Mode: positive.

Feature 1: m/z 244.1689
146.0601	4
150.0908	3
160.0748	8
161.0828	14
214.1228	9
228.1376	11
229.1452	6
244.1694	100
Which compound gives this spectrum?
Composition C16H22NO+; not identified further. It comes off at 6.8 min.
Peaks: 244.1694 C16H22NO+ (precursor); 229.1452 C15H19NO+•; 228.1376 C15H18NO+ (loss of CH4); 214.1228 C14H16NO+ (loss of C2H6); 161.0828 C10H11NO+•; 160.0748 C10H10NO+ (loss of C6H12); 150.0908 C9H12NO+ (loss of C7H10); 146.0601 C9H8NO+ (loss of C7H14)

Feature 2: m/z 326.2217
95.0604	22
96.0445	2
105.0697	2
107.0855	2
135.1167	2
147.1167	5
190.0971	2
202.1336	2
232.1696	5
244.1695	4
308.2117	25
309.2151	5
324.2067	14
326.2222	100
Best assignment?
Ion formula probably C20H28N3O+. It comes off at 6.8 min.
Peaks: 326.2222 C20H28N3O+ (precursor); 308.2117 C20H26N3+ (loss of H2O); 244.1695 C16H22NO+ (loss of C4H6N2); 232.1696 C15H22NO+ (loss of C5H6N2); 202.1336 C12H16N3+; 190.0971 C10H12N3O+; 147.1167 C11H15+; 107.0855 C8H11+; 105.0697 C8H9+; 96.0445 C5H6NO+; 95.0604 C5H7N2+

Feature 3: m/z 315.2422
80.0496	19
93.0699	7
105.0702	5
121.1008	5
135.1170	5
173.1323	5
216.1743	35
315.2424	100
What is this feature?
Ion formula probably C20H31N2O+. It comes off at 6.8 min.
Peaks: 315.2424 C20H31N2O+ (precursor); 216.1743 C15H22N+ (loss of C5H9NO); 173.1323 C13H17+; 105.0702 C8H9+; 93.0699 C7H9+; 80.0496 C5H6N+

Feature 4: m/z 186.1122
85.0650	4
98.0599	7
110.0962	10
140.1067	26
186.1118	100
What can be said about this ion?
C9H16NO3+; most likely C9H15NO3 as [M+H]+. No structure assigned. Likely class: Carboxylic acids and derivatives. It comes off at 6.9 min.
Peaks: 186.1118 C9H16NO3+ (precursor); 140.1067 C8H14NO+ (loss of CH2O2); 110.0962 C7H12N+ (loss of C2H4O3); 98.0599 C5H8NO+ (loss of C4H8O2); 85.0650 C5H9O+
Structure candidates for C9H15NO3 [M+H]+, most likely first: 10% 5-oxo-5-pyrrolidin-1-ylpentanoic acid, O=C(O)CCCC(=O)N1CCCC1; 4% 3-(2-methylpropyl)-5-oxopyrrolidine-2-carboxylic acid, CC(C)CC1CC(=O)NC1C(=O)O; 86% something else

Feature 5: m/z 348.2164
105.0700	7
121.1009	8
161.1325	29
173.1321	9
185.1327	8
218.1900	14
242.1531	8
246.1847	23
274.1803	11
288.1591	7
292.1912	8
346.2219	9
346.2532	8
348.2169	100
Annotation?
Composition C20H30NO4+; not identified further. It comes off at 7.0 min.
Peaks: 348.2169 C20H30NO4+ (precursor); 292.1912 C17H26NO3+ (loss of C3H4O); 288.1591 C17H22NO3+ (loss of C3H8O); 274.1803 C17H24NO2+ (loss of C3H6O2); 246.1847 C16H24NO+; 242.1531 C16H20NO+; 218.1900 C15H24N+; 185.1327 C14H17+; 173.1321 C13H17+; 161.1325 C12H17+; 105.0700 C8H9+

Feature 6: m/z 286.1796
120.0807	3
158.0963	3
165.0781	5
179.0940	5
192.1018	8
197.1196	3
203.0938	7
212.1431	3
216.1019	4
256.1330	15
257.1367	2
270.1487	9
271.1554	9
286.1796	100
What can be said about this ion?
Composition C18H24NO2+; not identified further. It comes off at 7.1 min.
Peaks: 286.1796 C18H24NO2+ (precursor); 270.1487 C17H20NO2+ (loss of CH4); 256.1330 C16H18NO2+ (loss of C2H6); 216.1019 C13H14NO2+ (loss of C5H10); 212.1431 C15H18N+ (loss of C3H6O2); 203.0938 C12H13NO2+•; 197.1196 C14H15N+•; 192.1018 C11H14NO2+ (loss of C7H10); 179.0940 C10H13NO2+•; 165.0781 C9H11NO2+•; 158.0963 C11H12N+; 120.0807 C8H10N+

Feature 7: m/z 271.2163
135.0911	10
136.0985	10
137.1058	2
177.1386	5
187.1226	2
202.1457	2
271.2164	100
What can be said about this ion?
C18H27N2+; most likely C18H26N2 as [M+H]+. No structure assigned. It comes off at 7.1 min.
Peaks: 271.2164 C18H27N2+ (precursor); 202.1457 C13H18N2+•; 187.1226 C12H15N2+ (loss of C6H12); 177.1386 C11H17N2+ (loss of C7H10); 136.0985 C8H12N2+•; 135.0911 C8H11N2+

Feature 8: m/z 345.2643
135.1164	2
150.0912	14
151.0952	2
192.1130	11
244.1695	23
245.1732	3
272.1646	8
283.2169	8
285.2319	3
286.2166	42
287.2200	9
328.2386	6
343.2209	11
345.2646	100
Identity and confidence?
C20H33N4O+; most likely C20H32N4O as [M+H]+. No structure assigned. It comes off at 7.1 min.
Peaks: 345.2646 C20H33N4O+ (precursor); 328.2386 C20H30N3O+ (loss of NH3); 286.2166 C19H28NO+ (loss of CH5N3); 285.2319 C19H29N2+ (loss of CH4N2O); 283.2169 C19H27N2+ (loss of CH6N2O); 244.1695 C16H22NO+; 192.1130 C10H14N3O+; 150.0912 C9H12NO+

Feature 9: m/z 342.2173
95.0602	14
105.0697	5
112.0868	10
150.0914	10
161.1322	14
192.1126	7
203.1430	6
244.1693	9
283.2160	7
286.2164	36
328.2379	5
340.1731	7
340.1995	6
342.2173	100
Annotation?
The ion is best explained as C20H28N3O2+. It comes off at 7.2 min.
Peaks: 342.2173 C20H28N3O2+ (precursor); 286.2164 C19H28NO+ (loss of CN2O); 283.2160 C19H27N2+ (loss of CHNO2); 244.1693 C16H22NO+ (loss of C4H6N2O); 203.1430 C14H19O+; 192.1126 C10H14N3O+; 161.1322 C12H17+; 150.0914 C9H12NO+; 112.0868 C5H10N3+; 105.0697 C8H9+; 95.0602 C5H7N2+

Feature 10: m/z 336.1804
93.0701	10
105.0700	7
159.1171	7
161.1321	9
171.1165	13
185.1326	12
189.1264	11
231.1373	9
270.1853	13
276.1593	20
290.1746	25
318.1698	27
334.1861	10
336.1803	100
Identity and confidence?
C18H26NO5+; most likely C18H25NO5 as [M+H]+. No structure assigned. It comes off at 7.2 min.
Peaks: 336.1803 C18H26NO5+ (precursor); 318.1698 C18H24NO4+ (loss of H2O); 290.1746 C17H24NO3+ (loss of CH2O2); 276.1593 C16H22NO3+ (loss of C2H4O2); 231.1373 C15H19O2+; 189.1264 C13H17O+; 185.1326 C14H17+; 171.1165 C13H15+; 161.1321 C12H17+; 159.1171 C12H15+; 105.0700 C8H9+; 93.0701 C7H9+

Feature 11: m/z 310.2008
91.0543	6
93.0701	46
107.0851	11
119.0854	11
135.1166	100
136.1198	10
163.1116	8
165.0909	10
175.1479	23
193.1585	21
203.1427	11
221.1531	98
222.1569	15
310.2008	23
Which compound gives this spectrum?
Composition C17H28NO4+; not identified further. It comes off at 7.2 min.
Peaks: 310.2008 C17H28NO4+ (precursor); 221.1531 C14H21O2+ (loss of C3H7NO2); 203.1427 C14H19O+; 193.1585 C13H21O+; 175.1479 C13H19+; 165.0909 C10H13O2+; 163.1116 C11H15O+; 119.0854 C9H11+; 107.0851 C8H11+; 93.0701 C7H9+; 91.0543 C7H7+

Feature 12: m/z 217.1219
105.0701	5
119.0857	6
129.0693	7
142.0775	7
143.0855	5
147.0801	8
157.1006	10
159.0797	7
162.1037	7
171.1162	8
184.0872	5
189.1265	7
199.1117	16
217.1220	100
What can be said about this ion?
Composition C14H17O2+; not identified further. It comes off at 7.2 min.
Peaks: 217.1220 C14H17O2+ (precursor); 199.1117 C14H15O+ (loss of H2O); 189.1265 C13H17O+ (loss of CO); 184.0872 C13H12O+•; 171.1162 C13H15+ (loss of CH2O2); 162.1037 C11H14O+•; 159.0797 C11H11O+ (loss of C3H6O); 157.1006 C12H13+ (loss of C2H4O2); 147.0801 C10H11O+ (loss of C4H6O); 143.0855 C11H11+ (loss of C3H6O2); 142.0775 C11H10+•; 129.0693 C10H9+ (loss of C4H8O2); 119.0857 C9H11+ (loss of C5H6O2); 105.0701 C8H9+

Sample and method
Sample origin: Dysidea (sponge)
Sample metadata: setting: Solomon Islands; method: C18 reversed phase, positive ESI, Bruker ImpactII Qq-TOF; material: frozen sponge tissue; extract: dichloromethane-methanol (1:1)
Project: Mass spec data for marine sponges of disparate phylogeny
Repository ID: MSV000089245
